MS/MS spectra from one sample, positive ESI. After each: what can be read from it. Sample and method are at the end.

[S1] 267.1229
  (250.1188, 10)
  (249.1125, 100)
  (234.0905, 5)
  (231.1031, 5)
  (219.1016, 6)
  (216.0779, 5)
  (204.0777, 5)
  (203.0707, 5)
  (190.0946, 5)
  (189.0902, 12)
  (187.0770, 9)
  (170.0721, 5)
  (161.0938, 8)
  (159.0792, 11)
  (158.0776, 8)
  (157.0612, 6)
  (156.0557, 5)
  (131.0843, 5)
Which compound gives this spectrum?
Likely formula C14H18O5 ([M+H]+, ion C14H19O5+). Confidence 0.90. RT 168 s.
Assigned peaks: m/z 249.1125 C14H17O4+ | m/z 219.1016 C13H15O3+ | m/z 203.0707 C12H11O3+ | m/z 189.0902 C12H13O2+

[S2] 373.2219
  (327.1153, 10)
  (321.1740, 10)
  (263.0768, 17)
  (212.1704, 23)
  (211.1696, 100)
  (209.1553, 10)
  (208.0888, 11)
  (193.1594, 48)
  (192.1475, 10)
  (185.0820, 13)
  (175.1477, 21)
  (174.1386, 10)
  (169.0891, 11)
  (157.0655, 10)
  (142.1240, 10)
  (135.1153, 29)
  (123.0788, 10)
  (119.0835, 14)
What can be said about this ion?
The ion is C19H33O7+. Confidence 0.99. RT 192 s.
Assigned peaks: m/z 211.1696 C13H23O2+ | m/z 193.1594 C13H21O+ | m/z 175.1477 C13H19+ | m/z 157.0655 C11H9O+

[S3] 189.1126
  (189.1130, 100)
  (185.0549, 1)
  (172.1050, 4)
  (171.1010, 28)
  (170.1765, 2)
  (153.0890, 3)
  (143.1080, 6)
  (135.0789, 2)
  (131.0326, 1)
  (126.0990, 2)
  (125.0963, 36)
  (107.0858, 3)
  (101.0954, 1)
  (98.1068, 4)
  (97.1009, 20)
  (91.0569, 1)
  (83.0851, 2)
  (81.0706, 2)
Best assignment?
Azelaic acid, C9H16O4, [M+H]+, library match (level 2). SMILES O=C(O)CCCCCCCC(=O)O Lipid shorthand: FA 9:1;O2. RT 193 s.
Assigned peaks: m/z 189.1130 precursor | m/z 171.1010 C9H15O3+ | m/z 125.0963 C8H13O+ | m/z 107.0858 C8H11+ | m/z 97.1009 C7H13+ | m/z 83.0851 C6H11+

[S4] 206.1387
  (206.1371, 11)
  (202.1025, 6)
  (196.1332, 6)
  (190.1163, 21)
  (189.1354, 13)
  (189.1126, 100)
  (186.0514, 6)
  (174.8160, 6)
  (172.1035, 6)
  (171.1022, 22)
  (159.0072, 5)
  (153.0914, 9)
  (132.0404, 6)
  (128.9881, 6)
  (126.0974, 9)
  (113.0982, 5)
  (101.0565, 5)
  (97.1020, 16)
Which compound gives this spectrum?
The ion is C9H20NO4+. Confidence 0.98. RT 193 s.
Assigned peaks: m/z 206.1371 precursor | m/z 189.1126 C9H17O4+ | m/z 171.1022 C9H15O3+ | m/z 153.0914 C9H13O2+ | m/z 97.1020 C7H13+

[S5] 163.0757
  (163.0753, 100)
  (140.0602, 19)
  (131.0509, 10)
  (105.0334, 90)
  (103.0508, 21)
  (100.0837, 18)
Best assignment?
Likely formula C10H10O2 ([M+H]+, ion C10H11O2+). Confidence 0.95. RT 249 s.
Chance of each structure for C10H10O2 [M+H]+: Benzoylacetone, CC(=O)CC(=O)c1ccccc1 0.25 | Allyl benzoate, C=CCOC(=O)c1ccccc1 0.12 | not listed 0.63
Assigned peaks: m/z 163.0753 precursor | m/z 105.0334 C7H5O+

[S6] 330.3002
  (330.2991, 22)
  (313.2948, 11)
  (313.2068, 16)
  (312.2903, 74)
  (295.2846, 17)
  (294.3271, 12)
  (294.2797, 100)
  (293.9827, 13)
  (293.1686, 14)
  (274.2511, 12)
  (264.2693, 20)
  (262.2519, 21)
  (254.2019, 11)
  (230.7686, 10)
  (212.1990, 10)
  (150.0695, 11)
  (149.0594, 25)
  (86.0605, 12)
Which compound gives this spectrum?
The ion is C19H40NO3+. Confidence 0.94. RT 317 s.
Chance of each structure for C19H39NO3 [M+H]+: 3,4-dihydroxy-N-pentadecylbutanamide, CCCCCCCCCCCCCCCNC(=O)CC(O)CO 0.05 | Penaresidin A, CCC(C)C(O)CCCCCCCCCCC1NC(CO)C1O 0.04 | CCCCCCCCCCCCCCC(O)CC(=O)NCCO (in silico) 0.03 | not listed 0.88
Assigned peaks: m/z 330.2991 precursor | m/z 312.2903 C19H38NO2+ | m/z 294.2797 C19H36NO+ | m/z 264.2693 C18H34N+ | m/z 262.2519 C18H32N+ | m/z 86.0605 C4H8NO+

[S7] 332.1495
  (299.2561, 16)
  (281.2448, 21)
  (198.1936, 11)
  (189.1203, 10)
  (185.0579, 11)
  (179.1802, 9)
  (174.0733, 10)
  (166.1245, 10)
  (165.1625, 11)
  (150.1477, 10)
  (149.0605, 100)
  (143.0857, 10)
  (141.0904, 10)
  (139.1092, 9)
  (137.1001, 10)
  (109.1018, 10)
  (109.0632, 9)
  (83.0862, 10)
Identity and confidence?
The ion is C18H22NO5+. Confidence 0.94. RT 340 s.
Assigned peaks: m/z 149.0605 C9H9O2+ | m/z 143.0857 C11H11+ | m/z 141.0904 C8H13O2+ | m/z 109.1018 C8H13+ | m/z 83.0862 C6H11+

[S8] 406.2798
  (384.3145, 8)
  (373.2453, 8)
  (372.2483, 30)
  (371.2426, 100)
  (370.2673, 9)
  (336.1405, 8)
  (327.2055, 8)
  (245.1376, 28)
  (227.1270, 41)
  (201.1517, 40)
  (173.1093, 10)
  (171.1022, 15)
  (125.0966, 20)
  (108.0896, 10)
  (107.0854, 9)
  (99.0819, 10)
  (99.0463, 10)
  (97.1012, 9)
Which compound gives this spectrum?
The ion is C20H40NO7+. Likely class: Glycerolipids. Confidence 0.99. RT 344 s.
Assigned peaks: m/z 371.2426 C20H35O6+ | m/z 245.1376 C12H21O5+ | m/z 201.1517 C14H19N+• | m/z 171.1022 C9H15O3+ | m/z 125.0966 C8H13O+ | m/z 107.0854 C8H11+ | m/z 97.1012 C7H13+

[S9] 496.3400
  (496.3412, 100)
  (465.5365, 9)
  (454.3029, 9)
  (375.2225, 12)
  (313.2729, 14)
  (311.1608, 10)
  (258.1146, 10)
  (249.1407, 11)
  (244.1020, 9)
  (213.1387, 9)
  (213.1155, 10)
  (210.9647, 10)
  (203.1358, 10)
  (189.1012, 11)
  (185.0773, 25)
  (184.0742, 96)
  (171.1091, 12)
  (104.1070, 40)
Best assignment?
LPC 16:0, C24H50NO7P, [M+H]+; lysophosphatidylcholine by its class-specific fragments. RT 365 s.
Assigned peaks: m/z 496.3412 precursor | m/z 313.2729 C19H37O3+ | m/z 311.1608 C13H28O6P+ | m/z 213.1155 C14H15NO+• | m/z 184.0742 C5H15NO4P+ | m/z 104.1070 C5H14NO+

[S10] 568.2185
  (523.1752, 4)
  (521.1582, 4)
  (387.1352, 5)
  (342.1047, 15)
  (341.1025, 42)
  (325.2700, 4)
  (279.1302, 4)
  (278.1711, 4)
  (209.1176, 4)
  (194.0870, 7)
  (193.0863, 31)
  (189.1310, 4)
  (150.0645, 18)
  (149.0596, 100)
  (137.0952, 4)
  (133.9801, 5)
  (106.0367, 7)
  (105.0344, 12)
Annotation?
Likely formula C30H30O10 ([M+NH4]+, ion C30H34NO10+). Likely class: Benzene and substituted derivatives. Confidence 0.92. RT 374 s.
Chance of each structure for C30H30O10 [M+NH4]+: O=C(OCCOCCOC(=O)c1ccccc1C(=O)OCCOCCOC(=O)c1ccccc1)c1ccccc1 (in silico) 0.15 | O=C(OCCOCCOC(=O)c1ccc(C(=O)OCCOCCOC(=O)c2ccccc2)cc1)c1ccccc1 (in silico) 0.06 | not listed 0.79
Assigned peaks: m/z 341.1025 C19H17O6+ | m/z 209.1176 C12H17O3+ | m/z 193.0863 C11H13O3+ | m/z 149.0596 C9H9O2+ | m/z 137.0952 C9H13O+ | m/z 105.0344 C7H5O+

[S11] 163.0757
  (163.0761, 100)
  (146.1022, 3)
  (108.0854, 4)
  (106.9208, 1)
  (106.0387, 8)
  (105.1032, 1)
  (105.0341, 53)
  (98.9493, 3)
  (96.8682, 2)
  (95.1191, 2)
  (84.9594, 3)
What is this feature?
The ion is C10H11O2+. May be an in-source fragment. Confidence 0.96. RT 378 s.
Assigned peaks: m/z 163.0761 precursor | m/z 105.0341 C7H5O+

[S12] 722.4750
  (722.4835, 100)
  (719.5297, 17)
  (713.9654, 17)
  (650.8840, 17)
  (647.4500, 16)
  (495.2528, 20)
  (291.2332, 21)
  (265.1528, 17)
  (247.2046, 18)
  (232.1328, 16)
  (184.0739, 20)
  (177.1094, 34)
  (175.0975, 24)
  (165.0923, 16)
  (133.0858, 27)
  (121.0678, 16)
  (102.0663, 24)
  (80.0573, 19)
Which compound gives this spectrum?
[M+H]+ of PC 32:6, C40H68NO8P (rule-based lipid annotation). Sum composition; the individual chains are not resolved. RT 386 s.
Assigned peaks: m/z 722.4835 precursor | m/z 247.2046 C17H27O+ | m/z 232.1328 C14H18NO2+ | m/z 184.0739 C5H15NO4P+

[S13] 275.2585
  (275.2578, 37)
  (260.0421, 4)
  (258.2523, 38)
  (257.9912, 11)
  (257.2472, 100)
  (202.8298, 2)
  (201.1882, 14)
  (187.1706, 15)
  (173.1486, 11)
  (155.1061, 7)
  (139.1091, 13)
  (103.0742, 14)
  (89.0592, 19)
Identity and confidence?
The ion is C16H35O3+. Another ion of the same compound would help confirm this. Confidence 0.92. RT 475 s.
Assigned peaks: m/z 275.2578 precursor | m/z 257.2472 C16H33O2+

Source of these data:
Species: Homo sapiens
Instrument: maXis
This injection: method: C18 reverse phase, ESI positive, maXis; clinical group: healthy; material: skin swab; extract: ethanol-water (1:1)
Data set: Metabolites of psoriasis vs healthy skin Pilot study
